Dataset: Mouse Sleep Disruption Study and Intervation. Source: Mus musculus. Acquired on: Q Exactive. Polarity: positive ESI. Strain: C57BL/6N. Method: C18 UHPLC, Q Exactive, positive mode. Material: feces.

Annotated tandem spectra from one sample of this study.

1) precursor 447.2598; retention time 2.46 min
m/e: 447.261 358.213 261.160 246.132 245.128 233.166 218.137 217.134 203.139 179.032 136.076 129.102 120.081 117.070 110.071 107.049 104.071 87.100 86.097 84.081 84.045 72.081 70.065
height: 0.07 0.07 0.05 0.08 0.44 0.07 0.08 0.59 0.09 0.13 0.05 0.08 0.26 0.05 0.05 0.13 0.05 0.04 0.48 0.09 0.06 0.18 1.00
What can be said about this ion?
Ion C23H35N4O5+, likely [M+H]+ of C23H34N4O5; structure open. Class: Polypeptides. (p = 0.97).
Ranked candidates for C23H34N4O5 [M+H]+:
  CC(C)CC(NC(=O)C(Cc1ccccc1)NC(=O)C1CCCN1)C(=O)NC(C)C(=O)O (in silico), p=8%
  CCC(C)C(NC(=O)C(Cc1ccccc1)NC(=O)C1CCCN1)C(=O)NC(C)C(=O)O (in silico), p=7%
  not listed, p=85%
Assigned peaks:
  70.065 C4H8N+
  72.081 C4H10N+
  84.045 C4H6NO+
  84.081 C5H10N+
  86.097 C5H12N+
  104.071 C4H10NO2+
  107.049 C7H7O+
  110.071 C5H8N3+
  117.070 C9H9+
  120.081 C8H10N+
  129.102 C6H13N2O+
  136.076 C8H10NO+
  179.032 C7H5N3O3+•
  203.139 C9H19N2O3+
  217.134 C13H17N2O+
  233.166 C14H21N2O+
  245.128 C14H17N2O2+
  261.160 C15H21N2O2+
  358.213 C20H28N3O3+
  447.261 C23H35N4O5+ (precursor)

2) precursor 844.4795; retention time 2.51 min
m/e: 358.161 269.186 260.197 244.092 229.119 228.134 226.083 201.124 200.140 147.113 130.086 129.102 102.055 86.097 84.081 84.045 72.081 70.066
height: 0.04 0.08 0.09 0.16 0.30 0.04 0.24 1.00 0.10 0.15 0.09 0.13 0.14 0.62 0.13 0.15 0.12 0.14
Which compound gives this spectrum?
Composition C37H66N9O13+; not identified further. (p = 0.95).
Assigned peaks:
  70.066 C4H8N+
  72.081 C4H10N+
  84.045 C4H6NO+
  84.081 C5H10N+
  86.097 C5H12N+
  102.055 C4H8NO2+
  129.102 C6H13N2O+
  130.086 C6H12NO2+
  147.113 C6H15N2O2+
  200.140 C9H18N3O2+
  201.124 C9H17N2O3+
  228.134 C10H18N3O3+
  260.197 C12H26N3O3+
  269.186 C14H25N2O3+

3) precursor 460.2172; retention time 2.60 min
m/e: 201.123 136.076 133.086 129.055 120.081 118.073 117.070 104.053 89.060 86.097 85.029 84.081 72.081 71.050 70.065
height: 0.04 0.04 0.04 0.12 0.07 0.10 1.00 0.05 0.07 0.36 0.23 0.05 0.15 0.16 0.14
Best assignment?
Composition C21H34NO10+; not identified further. (p = 0.99).
Assigned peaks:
  71.050 C4H7O+
  85.029 C4H5O2+
  89.060 C4H9O2+
  117.070 C9H9+
  129.055 C6H9O3+
  133.086 C6H13O3+

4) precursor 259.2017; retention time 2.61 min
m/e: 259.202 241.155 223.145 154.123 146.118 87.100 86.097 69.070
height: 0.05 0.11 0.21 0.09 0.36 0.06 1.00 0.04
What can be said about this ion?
Level 3: related to the [M+H]+ ion of H-Leu-Ile-OH, CCC(C)C(NC(=O)C(N)CC(C)C)C(=O)O, with +CH2 (+14.0157 Da). Formula C13H26N2O3, [M+H]+. Treat the relationship as a lead only.
Assigned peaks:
  69.070 C5H9+
  86.097 C5H12N+
  146.118 C7H16NO2+
  259.202 C13H27N2O3+ (precursor)

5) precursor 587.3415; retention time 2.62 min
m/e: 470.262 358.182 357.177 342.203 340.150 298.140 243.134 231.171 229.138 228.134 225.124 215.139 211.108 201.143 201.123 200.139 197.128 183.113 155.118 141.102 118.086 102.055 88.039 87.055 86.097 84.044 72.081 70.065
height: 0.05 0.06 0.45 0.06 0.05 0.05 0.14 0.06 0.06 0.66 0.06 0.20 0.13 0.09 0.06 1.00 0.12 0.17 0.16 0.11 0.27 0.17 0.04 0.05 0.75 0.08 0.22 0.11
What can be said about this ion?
Ion C26H47N6O9+, likely [M+H]+ of C26H46N6O9; structure open. Class: Carboxylic acids and derivatives. (p = 0.93).
Assigned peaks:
  70.065 C4H8N+
  72.081 C4H10N+
  84.044 C4H6NO+
  86.097 C5H12N+
  87.055 C3H7N2O+
  88.039 C3H6NO2+
  102.055 C4H8NO2+
  118.086 C5H12NO2+
  141.102 C7H13N2O+
  155.118 C8H15N2O+
  183.113 C9H15N2O2+
  197.128 C10H17N2O2+
  200.139 C9H18N3O2+
  201.123 C9H17N2O3+
  211.108 C10H15N2O3+
  215.139 C10H19N2O3+
  225.124 C11H17N2O3+
  228.134 C10H18N3O3+
  231.171 C11H23N2O3+
  243.134 C11H19N2O4+
  298.140 C13H20N3O5+
  340.150 C15H22N3O6+
  342.203 C16H28N3O5+
  357.177 C15H25N4O6+
  470.262 C21H36N5O7+

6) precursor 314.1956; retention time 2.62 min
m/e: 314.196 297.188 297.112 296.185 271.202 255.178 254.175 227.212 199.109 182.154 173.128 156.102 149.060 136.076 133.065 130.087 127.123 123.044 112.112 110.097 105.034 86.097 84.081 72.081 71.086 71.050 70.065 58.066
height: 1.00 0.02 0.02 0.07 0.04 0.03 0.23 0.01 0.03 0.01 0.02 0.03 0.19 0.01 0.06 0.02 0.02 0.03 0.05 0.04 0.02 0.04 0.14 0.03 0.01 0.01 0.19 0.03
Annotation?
Ion C16H28NO5+; neutral C16H27NO5, RDBE 4; structure open.
Assigned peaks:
  58.066 C3H8N+
  70.065 C4H8N+
  71.050 C4H7O+
  71.086 C5H11+
  72.081 C4H10N+
  84.081 C5H10N+
  86.097 C5H12N+
  105.034 C7H5O+
  110.097 C7H12N+
  112.112 C7H14N+
  123.044 C7H7O2+
  130.087 C6H12NO2+
  133.065 C9H9O+
  136.076 C8H10NO+
  149.060 C9H9O2+
  156.102 C8H14NO2+
  182.154 C11H20NO+
  254.175 C14H24NO3+
  296.185 C16H26NO4+
  314.196 C16H28NO5+ (precursor)

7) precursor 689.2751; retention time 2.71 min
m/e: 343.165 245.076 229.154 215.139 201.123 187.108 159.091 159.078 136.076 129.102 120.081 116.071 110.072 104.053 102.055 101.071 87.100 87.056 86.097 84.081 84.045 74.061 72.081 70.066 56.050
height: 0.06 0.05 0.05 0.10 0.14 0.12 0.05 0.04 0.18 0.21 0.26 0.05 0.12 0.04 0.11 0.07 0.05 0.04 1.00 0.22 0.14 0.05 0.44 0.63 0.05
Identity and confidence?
Best formula C25H44N4O18 as [M+H]+; not identified further.
Assigned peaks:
  56.050 C3H6N+
  70.066 C4H8N+
  72.081 C4H10N+
  74.061 C3H8NO+
  84.045 C4H6NO+
  84.081 C5H10N+
  86.097 C5H12N+
  87.056 C3H7N2O+
  101.071 C4H9N2O+
  102.055 C4H8NO2+
  110.072 C5H8N3+
  116.071 C5H10NO2+
  120.081 C8H10N+
  129.102 C6H13N2O+
  136.076 C8H10NO+
  159.078 C6H11N2O3+
  159.091 C10H11N2+
  187.108 C8H15N2O3+
  201.123 C9H17N2O3+
  215.139 C10H19N2O3+
  229.154 C11H21N2O3+
  245.076 C9H13N2O6+
  343.165 C19H23N2O4+

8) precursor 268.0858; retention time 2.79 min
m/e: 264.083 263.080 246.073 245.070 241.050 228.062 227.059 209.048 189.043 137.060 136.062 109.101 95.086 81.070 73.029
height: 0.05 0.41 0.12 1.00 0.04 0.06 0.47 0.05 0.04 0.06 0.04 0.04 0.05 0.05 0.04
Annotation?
Unknown.

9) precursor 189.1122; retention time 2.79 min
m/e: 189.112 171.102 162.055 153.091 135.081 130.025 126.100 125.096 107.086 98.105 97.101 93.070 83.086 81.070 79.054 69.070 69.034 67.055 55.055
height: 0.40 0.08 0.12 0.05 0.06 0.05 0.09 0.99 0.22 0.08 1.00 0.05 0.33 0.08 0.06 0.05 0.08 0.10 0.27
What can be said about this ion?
Ion C9H17O4+, likely [M+H]+ of C9H16O4; structure open. Class: Fatty Acyls. (p = 0.98).
Ranked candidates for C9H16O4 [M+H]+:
  Azelaic acid, O=C(O)CCCCCCCC(=O)O, p=26%
  3-ethylheptanedioic acid, CCC(CCCC(=O)O)CC(=O)O, p=3%
  3,4-dimethylheptanedioic acid, CC(CCC(=O)O)C(C)CC(=O)O, p=3%
  not listed, p=68%
Assigned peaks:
  55.055 C4H7+
  67.055 C5H7+
  69.034 C4H5O+
  69.070 C5H9+
  79.054 C6H7+
  81.070 C6H9+
  83.086 C6H11+
  93.070 C7H9+
  97.101 C7H13+
  107.086 C8H11+
  125.096 C8H13O+
  135.081 C9H11O+
  153.091 C9H13O2+
  171.102 C9H15O3+
  189.112 C9H17O4+ (precursor)

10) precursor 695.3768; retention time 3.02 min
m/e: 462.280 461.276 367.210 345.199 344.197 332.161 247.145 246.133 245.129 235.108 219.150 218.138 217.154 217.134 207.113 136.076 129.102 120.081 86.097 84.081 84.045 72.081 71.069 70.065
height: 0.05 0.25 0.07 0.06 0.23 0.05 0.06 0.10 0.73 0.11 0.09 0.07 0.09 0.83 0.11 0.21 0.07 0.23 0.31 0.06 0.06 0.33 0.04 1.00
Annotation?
Ion C36H51N6O8+, likely [M+H]+ of C36H50N6O8; structure open. Class: Polypeptides. (p = 0.97).
Ranked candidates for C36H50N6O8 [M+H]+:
  CC(NC(=O)C(N)Cc1ccc(O)cc1)C(=O)N1CCCC1C(=O)NC(Cc1ccccc1)C(=O)NC(C(=O)NC(C(=O)O)C(C)C)C(C)C (in silico), p=23%
  not listed, p=77%
Assigned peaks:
  70.065 C4H8N+
  72.081 C4H10N+
  84.045 C4H6NO+
  84.081 C5H10N+
  86.097 C5H12N+
  120.081 C8H10N+
  129.102 C6H13N2O+
  136.076 C8H10NO+
  207.113 C11H15N2O2+
  217.134 C13H17N2O+
  217.154 C10H21N2O3+
  219.150 C13H19N2O+
  235.108 C12H15N2O3+
  245.129 C14H17N2O2+
  247.145 C14H19N2O2+
  332.161 C17H22N3O4+
  344.197 C19H26N3O3+
  461.276 C24H37N4O5+

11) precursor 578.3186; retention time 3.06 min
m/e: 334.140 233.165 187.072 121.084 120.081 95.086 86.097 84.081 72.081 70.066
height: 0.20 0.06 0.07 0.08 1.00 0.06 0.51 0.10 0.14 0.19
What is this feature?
Ion C28H44N5O8+, likely [M+H]+ of C28H43N5O8; structure open. Class: Polypeptides. (p = 0.94).
Assigned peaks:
  70.066 C4H8N+
  72.081 C4H10N+
  84.081 C5H10N+
  86.097 C5H12N+
  95.086 C7H11+
  120.081 C8H10N+
  187.072 C7H11N2O4+
  233.165 C14H21N2O+
  334.140 C16H20N3O5+

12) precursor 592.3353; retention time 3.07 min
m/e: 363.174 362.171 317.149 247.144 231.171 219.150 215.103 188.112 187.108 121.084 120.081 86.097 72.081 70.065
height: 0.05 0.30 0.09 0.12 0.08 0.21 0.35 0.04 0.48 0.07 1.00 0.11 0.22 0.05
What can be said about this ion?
Ion C29H46N5O8+, likely [M+H]+ of C29H45N5O8; structure open. (p = 0.99).
Ranked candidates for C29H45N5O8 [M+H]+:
  CCC(C)C(NC(=O)C(NC(=O)C(Cc1ccccc1)NC(=O)C(NC(=O)C(N)CC(=O)O)C(C)C)C(C)C)C(=O)O (in silico), p=5%
  CC(C)CC(NC(=O)C(NC(=O)C(Cc1ccccc1)NC(=O)C(NC(=O)C(N)CC(=O)O)C(C)C)C(C)C)C(=O)O (in silico), p=5%
  not listed, p=90%
Assigned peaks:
  70.065 C4H8N+
  72.081 C4H10N+
  86.097 C5H12N+
  120.081 C8H10N+
  187.108 C8H15N2O3+
  215.103 C9H15N2O4+
  219.150 C13H19N2O+
  231.171 C11H23N2O3+
  247.144 C14H19N2O2+
  317.149 C17H21N2O4+
  362.171 C18H24N3O5+
